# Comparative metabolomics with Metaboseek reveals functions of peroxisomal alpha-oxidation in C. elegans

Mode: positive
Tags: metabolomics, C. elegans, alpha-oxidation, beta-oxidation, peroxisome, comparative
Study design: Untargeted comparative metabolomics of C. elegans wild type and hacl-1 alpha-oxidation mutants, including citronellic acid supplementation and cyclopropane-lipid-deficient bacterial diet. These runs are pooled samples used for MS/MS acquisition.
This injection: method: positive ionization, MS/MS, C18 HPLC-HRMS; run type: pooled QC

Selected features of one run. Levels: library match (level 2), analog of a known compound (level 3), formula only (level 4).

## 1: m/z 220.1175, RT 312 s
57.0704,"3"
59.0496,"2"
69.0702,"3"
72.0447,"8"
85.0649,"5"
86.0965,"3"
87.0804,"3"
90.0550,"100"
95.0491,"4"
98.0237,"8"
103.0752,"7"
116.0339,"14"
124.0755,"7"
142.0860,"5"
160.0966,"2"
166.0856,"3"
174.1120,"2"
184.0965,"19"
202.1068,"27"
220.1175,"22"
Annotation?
[M+H]+ of pantothenic acid (C9H17NO5); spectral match. CC(C)(CO)C(O)C(=O)NCCC(=O)O.
Fragment ions: 57.0704: C4H9+ | 59.0496: C3H7O+ | 69.0702: C5H9+ | 72.0447: C3H6NO+ | 85.0649: C5H9O+ | 86.0965: C5H12N+ | 87.0804: C5H11O+ | 90.0550: C3H8NO2+ | 95.0491: C6H7O+ | 98.0237: C4H4NO2+ | 103.0752: C5H11O2+ from *C(O)C(C)(C)CO | 116.0339: C4H6NO3+ from *C(=O)NCCC(=O)O | 124.0755: C7H10NO+ (C2H8O4 lost) | 142.0860: C7H12NO2+ (C2H6O3 lost) | 160.0966: C7H14NO3+ from *CNC(=O)C(O)C(C)(C)CO | 166.0856: C9H12NO2+ (3 H2O lost) | 174.1120: C8H16NO3+ (CH2O2 lost) | 184.0965: C9H14NO3+ (2 H2O lost) | 202.1068: C9H16NO4+ (H2O lost) | 220.1175: precursor

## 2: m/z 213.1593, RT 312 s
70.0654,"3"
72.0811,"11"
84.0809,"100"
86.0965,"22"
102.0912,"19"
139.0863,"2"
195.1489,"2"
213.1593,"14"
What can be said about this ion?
Ion formula C11H21N2O2+; adduct and structure open. Estimated probability 0.98.
Fragment ions: 72.0811: C4H10N+ | 84.0809: C5H10N+ | 86.0965: C5H12N+ | 102.0912: C5H12NO+ | 213.1593: precursor

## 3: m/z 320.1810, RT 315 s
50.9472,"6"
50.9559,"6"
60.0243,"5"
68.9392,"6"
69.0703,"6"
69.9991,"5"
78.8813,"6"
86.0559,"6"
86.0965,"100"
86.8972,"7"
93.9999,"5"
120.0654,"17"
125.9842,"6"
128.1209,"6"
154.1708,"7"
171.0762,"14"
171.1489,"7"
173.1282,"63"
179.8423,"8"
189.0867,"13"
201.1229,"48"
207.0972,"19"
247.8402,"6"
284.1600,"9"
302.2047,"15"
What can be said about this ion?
Likely formula C13H25N3O6 ([M+H]+, ion C13H26N3O6+). Estimated probability 0.92.
Ranked candidates for C13H25N3O6 [M+H]+: Leu-Ser-Thr, CC(C)CC(N)C(=O)NC(CO)C(=O)NC(C(=O)O)C(C)O 21% | Ile-Ser-Thr, CCC(C)C(N)C(=O)NC(CO)C(=O)NC(C(=O)O)C(C)O 4% | not listed 75%
Fragment ions: 69.0703: C5H9+ | 86.0965: C5H12N+ | 120.0654: C4H10NO3+ | 171.0762: C7H11N2O3+ | 171.1489: C9H19N2O+ | 173.1282: C8H17N2O2+ | 189.0867: C7H13N2O4+ | 201.1229: C9H17N2O3+ | 207.0972: C7H15N2O5+ | 284.1600: C13H22N3O4+ (2 H2O lost)

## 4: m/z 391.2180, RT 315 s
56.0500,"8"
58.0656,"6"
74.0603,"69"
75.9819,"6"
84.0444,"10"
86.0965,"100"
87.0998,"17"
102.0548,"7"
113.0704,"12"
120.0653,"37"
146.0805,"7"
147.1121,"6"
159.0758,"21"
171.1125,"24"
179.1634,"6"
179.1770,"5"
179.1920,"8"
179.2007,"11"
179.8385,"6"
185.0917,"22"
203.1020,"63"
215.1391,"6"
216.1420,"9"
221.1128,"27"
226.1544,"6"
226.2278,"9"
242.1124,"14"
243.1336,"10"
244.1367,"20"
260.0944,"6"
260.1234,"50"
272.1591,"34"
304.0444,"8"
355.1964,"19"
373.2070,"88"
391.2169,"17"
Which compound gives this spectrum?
Likely formula C16H30N4O7 ([M+H]+, ion C16H31N4O7+). Class: Polypeptides. Estimated probability 0.97.
Ranked candidates for C16H30N4O7 [M+H]+: CC(C)CC(N)C(=O)NCC(=O)NC(C(=O)NC(C(=O)O)C(C)O)C(C)O (in silico) 13% | not listed 87%
Fragment ions: 56.0500: C3H6N+ | 58.0656: C3H8N+ | 74.0603: C3H8NO+ | 84.0444: C4H6NO+ | 86.0965: C5H12N+ | 102.0548: C4H8NO2+ | 113.0704: C5H9N2O+ | 120.0653: C4H10NO3+ | 146.0805: C6H12NO3+ | 147.1121: C6H15N2O2+ | 159.0758: C6H11N2O3+ | 171.1125: C8H15N2O2+ | 185.0917: C8H13N2O3+ | 203.1020: C8H15N2O4+ | 215.1391: C10H19N2O3+ | 221.1128: C8H17N2O5+ | 226.1544: C11H20N3O2+ | 226.2278: C13H28N3+ | 242.1124: C10H16N3O4+ | 243.1336: C11H19N2O4+ | 260.1234: C10H18N3O5+ | 272.1591: C12H22N3O4+ | 355.1964: C16H27N4O5+ (2 H2O lost) | 373.2070: C16H29N4O6+ (H2O lost) | 391.2169: precursor

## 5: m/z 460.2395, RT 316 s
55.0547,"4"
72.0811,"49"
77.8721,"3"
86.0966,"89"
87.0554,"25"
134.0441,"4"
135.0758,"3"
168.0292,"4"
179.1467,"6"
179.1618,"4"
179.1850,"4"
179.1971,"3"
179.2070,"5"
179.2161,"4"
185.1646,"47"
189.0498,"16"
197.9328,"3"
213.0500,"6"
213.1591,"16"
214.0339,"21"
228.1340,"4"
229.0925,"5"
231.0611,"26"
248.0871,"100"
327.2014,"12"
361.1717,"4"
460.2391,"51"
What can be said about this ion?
Likely formula C19H33N5O8 ([M+H]+, ion C19H34N5O8+). Estimated probability 0.98.
Ranked candidates for C19H33N5O8 [M+H]+: CCC(C)C(NC(=O)C(N)C(C)C)C(=O)NC(CC(N)=O)C(=O)NC(CC(=O)O)C(=O)O (in silico) 15% | CC(C)CC(NC(=O)C(N)C(C)C)C(=O)NC(CC(N)=O)C(=O)NC(CC(=O)O)C(=O)O (in silico) 3% | not listed 82%
Fragment ions: 55.0547: C4H7+ | 72.0811: C4H10N+ | 86.0966: C5H12N+ | 87.0554: C3H7N2O+ | 134.0441: C4H8NO4+ | 185.1646: C10H21N2O+ | 189.0498: C6H9N2O5+ | 213.0500: C8H9N2O5+ | 213.1591: C11H21N2O2+ | 214.0339: C8H8NO6+ | 228.1340: C10H18N3O3+ | 229.0925: C8H13N4O4+ | 231.0611: C8H11N2O6+ | 248.0871: C8H14N3O6+ | 361.1717: C14H25N4O7+ (C5H9NO lost) | 460.2391: precursor

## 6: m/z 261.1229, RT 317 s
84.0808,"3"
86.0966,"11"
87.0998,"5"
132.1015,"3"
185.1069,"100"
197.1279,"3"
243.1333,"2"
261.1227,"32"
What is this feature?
Likely formula C14H16N2O3 ([M+H]+, ion C14H17N2O3+). Estimated probability 0.79.
Fragment ions: 86.0966: C5H12N+ | 185.1069: C12H13N2+ (C2H4O3 lost) | 261.1227: precursor

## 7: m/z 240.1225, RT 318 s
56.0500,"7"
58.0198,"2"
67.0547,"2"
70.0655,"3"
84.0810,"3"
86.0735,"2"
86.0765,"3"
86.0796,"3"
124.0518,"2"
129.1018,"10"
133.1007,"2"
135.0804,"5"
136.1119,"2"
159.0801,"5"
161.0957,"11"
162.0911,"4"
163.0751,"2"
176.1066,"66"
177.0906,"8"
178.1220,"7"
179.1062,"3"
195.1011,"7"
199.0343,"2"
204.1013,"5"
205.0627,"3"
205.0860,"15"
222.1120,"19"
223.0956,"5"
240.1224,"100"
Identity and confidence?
Likely formula C12H17NO4 ([M+H]+, ion C12H18NO4+). Estimated probability 0.84.
Fragment ions: 56.0500: C3H6N+ | 70.0655: C4H8N+ | 84.0810: C5H10N+ | 135.0804: C9H11O+ | 159.0801: C11H11O+ (CH7NO3 lost) | 161.0957: C11H13O+ (CH5NO3 lost) | 162.0911: C10H12NO+ (C2H6O3 lost) | 176.1066: C11H14NO+ (CH2O2 + H2O lost) | 177.0906: C11H13O2+ (CH5NO2 lost) | 178.1220: C11H16NO+ (CH2O3 lost) | 179.1062: C11H15O2+ (CH3NO2 lost) | 195.1011: C11H15O3+ (CH3NO lost) | 204.1013: C12H14NO2+ (2 H2O lost) | 205.0860: C12H13O3+ (H2O + NH3 lost) | 222.1120: C12H16NO3+ (H2O lost) | 223.0956: C12H15O4+ (NH3 lost) | 240.1224: precursor

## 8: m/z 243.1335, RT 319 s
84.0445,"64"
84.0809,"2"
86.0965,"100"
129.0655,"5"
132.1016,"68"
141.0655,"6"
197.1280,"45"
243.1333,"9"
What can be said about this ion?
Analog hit: Pyroglutamylvaline | CC(C)C(NC(=O)C1CCC(=O)N1)C(=O)O | [M+H]+ | delta +14.0157 | +CH2. Ion C11H19N2O4+, neutral C11H18N2O4. Likely change: one more CH2 (methylated form or homolog). The scaffold is a hypothesis.
Fragment ions: 84.0445: C4H6NO+ | 84.0809: C5H10N+ | 86.0965: C5H12N+ | 129.0655: C5H9N2O2+ | 132.1016: C6H14NO2+ | 197.1280: C10H17N2O2+ (CH2O2 lost) | 243.1333: precursor

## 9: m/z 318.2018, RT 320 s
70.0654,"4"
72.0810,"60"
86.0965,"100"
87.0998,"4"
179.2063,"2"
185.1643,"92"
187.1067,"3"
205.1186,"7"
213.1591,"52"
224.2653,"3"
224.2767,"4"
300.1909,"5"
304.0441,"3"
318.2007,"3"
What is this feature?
Likely formula C14H27N3O5 ([M+H]+, ion C14H28N3O5+). Estimated probability 0.97.
Ranked candidates for C14H27N3O5 [M+H]+: Val-Ile-Ser, CCC(C)C(NC(=O)C(N)C(C)C)C(=O)NC(CO)C(=O)O 13% | Val-Leu-Ser, CC(C)CC(NC(=O)C(N)C(C)C)C(=O)NC(CO)C(=O)O 6% | Ile-Val-Ser, CCC(C)C(N)C(=O)NC(C(=O)NC(CO)C(=O)O)C(C)C 6% | Leu-Val-Ser, CC(C)CC(N)C(=O)NC(C(=O)NC(CO)C(=O)O)C(C)C 3% | not listed 72%
Fragment ions: 72.0810: C4H10N+ | 86.0965: C5H12N+ | 185.1643: C10H21N2O+ | 205.1186: C8H17N2O4+ | 213.1591: C11H21N2O2+ | 300.1909: C14H26N3O4+ (H2O lost) | 318.2007: precursor

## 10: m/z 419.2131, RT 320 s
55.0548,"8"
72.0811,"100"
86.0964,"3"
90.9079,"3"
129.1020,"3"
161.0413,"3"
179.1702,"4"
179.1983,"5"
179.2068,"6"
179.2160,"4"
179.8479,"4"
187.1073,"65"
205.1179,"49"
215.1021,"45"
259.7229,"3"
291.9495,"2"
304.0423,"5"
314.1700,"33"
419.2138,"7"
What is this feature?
Likely formula C17H30N4O8 ([M+H]+, ion C17H31N4O8+). Estimated probability 0.96.
Fragment ions: 55.0548: C4H7+ | 72.0811: C4H10N+ | 187.1073: C8H15N2O3+ | 205.1179: C8H17N2O4+ | 215.1021: C9H15N2O4+ | 314.1700: C14H24N3O5+ | 419.2138: precursor

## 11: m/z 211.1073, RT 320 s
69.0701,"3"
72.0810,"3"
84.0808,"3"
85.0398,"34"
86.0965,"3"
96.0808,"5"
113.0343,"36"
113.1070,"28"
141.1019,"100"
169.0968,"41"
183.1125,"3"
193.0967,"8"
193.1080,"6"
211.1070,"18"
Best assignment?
Ion formula C10H15N2O3+; adduct and structure open. Class: Carboxylic acids and derivatives. Estimated probability 0.94.
Fragment ions: 85.0398: C3H5N2O+ | 96.0808: C6H10N+ | 113.0343: C4H5N2O2+ (C6H10O lost) | 113.1070: C6H13N2+ (C4H2O3 lost) | 141.1019: C7H13N2O+ (C3H2O2 lost) | 169.0968: C8H13N2O2+ (C2H2O lost) | 193.0967: C10H13N2O2+ (H2O lost) | 211.1070: precursor

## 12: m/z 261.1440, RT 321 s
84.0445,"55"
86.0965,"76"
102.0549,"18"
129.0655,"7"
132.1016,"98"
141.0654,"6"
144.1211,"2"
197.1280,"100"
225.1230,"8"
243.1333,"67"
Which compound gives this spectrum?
Likely formula C11H20N2O5 ([M+H]+, ion C11H21N2O5+). Estimated probability 0.98.
Ranked candidates for C11H20N2O5 [M+H]+: Glu-Leu, CC(C)CC(NC(=O)C(N)CCC(=O)O)C(=O)O 50% | glutamylisoleucine, CCC(C)C(NC(=O)C(N)CCC(=O)O)C(=O)O 4% | not listed 46%
Fragment ions: 84.0445: C4H6NO+ | 86.0965: C5H12N+ | 102.0549: C4H8NO2+ | 129.0655: C5H9N2O2+ | 132.1016: C6H14NO2+ | 141.0654: C6H9N2O2+ | 197.1280: C10H17N2O2+ (CH2O2 + H2O lost) | 225.1230: C11H17N2O3+ (2 H2O lost) | 243.1333: C11H19N2O4+ (H2O lost)

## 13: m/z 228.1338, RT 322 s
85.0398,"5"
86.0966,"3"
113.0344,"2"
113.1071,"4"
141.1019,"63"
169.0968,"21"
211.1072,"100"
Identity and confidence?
Ion formula C10H18N3O3+; adduct and structure open. Estimated probability 1.00.
Fragment ions: 85.0398: C3H5N2O+ | 141.1019: C7H13N2O+ (C3H5NO2 lost) | 169.0968: C8H13N2O2+ (C2H5NO lost) | 211.1072: C10H15N2O3+ (NH3 lost)

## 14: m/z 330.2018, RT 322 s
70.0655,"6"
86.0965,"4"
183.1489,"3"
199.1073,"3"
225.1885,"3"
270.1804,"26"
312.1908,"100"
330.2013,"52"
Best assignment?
Ion formula C15H28N3O5+; adduct and structure open. Estimated probability 0.98.
Fragment ions: 70.0655: C4H8N+ | 86.0965: C5H12N+ | 270.1804: C13H24N3O3+ (C2H4O2 lost) | 312.1908: C15H26N3O4+ (H2O lost) | 330.2013: precursor

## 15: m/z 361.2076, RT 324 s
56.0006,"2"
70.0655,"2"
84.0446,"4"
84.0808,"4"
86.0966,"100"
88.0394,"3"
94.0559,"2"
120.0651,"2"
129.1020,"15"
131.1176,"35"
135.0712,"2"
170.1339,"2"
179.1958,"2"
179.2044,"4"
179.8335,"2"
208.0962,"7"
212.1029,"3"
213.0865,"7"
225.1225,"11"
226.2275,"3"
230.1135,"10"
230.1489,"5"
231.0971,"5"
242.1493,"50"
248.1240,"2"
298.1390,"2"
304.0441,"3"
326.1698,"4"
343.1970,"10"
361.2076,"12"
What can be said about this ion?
Likely formula C15H28N4O6 ([M+H]+, ion C15H29N4O6+). Estimated probability 0.97.
Ranked candidates for C15H28N4O6 [M+H]+: Ile-Gln-Thr, CCC(C)C(N)C(=O)NC(CCC(N)=O)C(=O)NC(C(=O)O)C(C)O 24% | Leu-Gln-Thr, CC(C)CC(N)C(=O)NC(CCC(N)=O)C(=O)NC(C(=O)O)C(C)O 7% | not listed 69%
Fragment ions: 86.0966: C5H12N+ | 129.1020: C6H13N2O+ | 131.1176: C6H15N2O+ | 213.0865: C9H13N2O4+ | 225.1225: C11H17N2O3+ | 230.1135: C9H16N3O4+ | 230.1489: C10H20N3O3+ | 231.0971: C9H15N2O5+ | 242.1493: C11H20N3O3+ | 343.1970: C15H27N4O5+ (H2O lost) | 361.2076: precursor

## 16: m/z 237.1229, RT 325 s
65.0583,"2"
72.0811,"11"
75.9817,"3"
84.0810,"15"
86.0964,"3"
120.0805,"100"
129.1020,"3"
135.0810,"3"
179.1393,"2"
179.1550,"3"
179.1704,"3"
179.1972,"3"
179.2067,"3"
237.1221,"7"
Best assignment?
Likely formula C12H16N2O3 ([M+H]+, ion C12H17N2O3+). Estimated probability 0.93.
Fragment ions: 72.0811: C4H10N+ | 84.0810: C5H10N+ | 120.0805: C8H10N+ | 237.1221: precursor

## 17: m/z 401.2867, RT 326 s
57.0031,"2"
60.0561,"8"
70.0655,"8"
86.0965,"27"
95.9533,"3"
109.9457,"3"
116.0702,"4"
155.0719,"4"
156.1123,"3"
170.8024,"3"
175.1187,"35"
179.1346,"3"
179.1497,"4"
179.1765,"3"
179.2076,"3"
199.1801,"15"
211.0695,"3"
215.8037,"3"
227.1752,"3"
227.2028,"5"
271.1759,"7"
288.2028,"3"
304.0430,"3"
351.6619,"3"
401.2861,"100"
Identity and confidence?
isoleucylleucylarginine, CCC(C)C(N)C(=O)NC(CC(C)C)C(=O)NC(CCCN=C(N)N)C(=O)O or a close isomer (C18H36N6O4, [M+H]+). Class: Polypeptides. Estimated probability 0.93.
Ranked candidates for C18H36N6O4 [M+H]+: leucylleucylarginine, CC(C)CC(N)C(=O)NC(CC(C)C)C(=O)NC(CCCN=C(N)N)C(=O)O 30% | isoleucylleucylarginine, CCC(C)C(N)C(=O)NC(CC(C)C)C(=O)NC(CCCN=C(N)N)C(=O)O 4% | leucylisoleucylarginine, CCC(C)C(NC(=O)C(N)CC(C)C)C(=O)NC(CCCN=C(N)N)C(=O)O 3% | not listed 63%
Fragment ions: 70.0655: C4H8N+ | 86.0965: C5H12N+ | 116.0702: C5H10NO2+ | 155.0719: C11H9N+• | 156.1123: C7H14N3O+ | 175.1187: C6H15N4O2+ | 179.1497: C6H19N4O2+ | 199.1801: C11H23N2O+ | 227.1752: C12H23N2O2+ | 271.1759: C12H23N4O3+ | 288.2028: C12H26N5O3+ | 401.2861: precursor

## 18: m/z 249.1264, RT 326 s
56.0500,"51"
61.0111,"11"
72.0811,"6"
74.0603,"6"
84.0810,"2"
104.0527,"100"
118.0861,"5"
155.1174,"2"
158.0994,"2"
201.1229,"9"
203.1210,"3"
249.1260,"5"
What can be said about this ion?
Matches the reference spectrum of met-val. Formula C10H20N2O3S, ion [M+H]+, structure CSCCC(N)C(=O)NC(C(=O)O)C(C)C.
Fragment ions: 56.0500: C3H6N+ | 61.0111: C2H5S+ | 72.0811: C4H10N+ valine immonium | 74.0603: C3H8NO+ | 84.0810: C5H10N+ | 104.0527: C4H10NS+ from *C(N)CCSC | 118.0861: C5H12NO2+ from *NC(C(=O)O)C(C)C | 155.1174: C8H15N2O+ (C2H6O2S lost) | 158.0994: C8H16NS+ (C2H5NO3 lost) | 201.1229: C9H17N2O3+ (CH4S lost) | 203.1210: C9H19N2OS+ (CH2O2 lost) | 249.1260: precursor
